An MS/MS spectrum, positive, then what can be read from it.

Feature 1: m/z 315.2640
315.264  100 (C17H35N2O3+ (precursor)) / 255.231  3 (C16H31O2+ (loss of CH4N2O)) / 254.248  27 (C16H32NO+ (loss of CH3NO2)) / 236.238  4 (C16H30N+ (loss of CH5NO3)) / 226.253  16 (C15H32N+ (loss of C2H3NO3)) / 184.073  2 / 123.116  2 (C9H15+) / 109.101  3 (C8H13+) / 95.085  5 (C7H11+) / 89.035  13 (C2H5N2O2+) / 87.055  15 (C3H7N2O+) / 85.101  3 (C6H13+) / 85.040  5 (C3H5N2O+) / 81.070  3 (C6H9+) / 71.086  4 (C5H11+) / 69.070  3 (C5H9+) / 61.040  18 / 57.070  4 (C4H9+)
Assignment: Ion C17H35N2O3+, likely [M+H]+ of C17H34N2O3; structure open. (p = 0.76). RT = 13.6 min

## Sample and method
Organism or sample type: Homo sapiens
Preparation in this study: UHPLC-MS/MS on Vanquish with Q-Exactive Orbitrap, positive polarity, data-dependent MS2 with different intensity/exclusion settings (IE0, IE1, IE2); pooled reference materials.
This injection: material: serum; method: LC-MS/MS positive, data-dependent MS2 setting IE0
Study: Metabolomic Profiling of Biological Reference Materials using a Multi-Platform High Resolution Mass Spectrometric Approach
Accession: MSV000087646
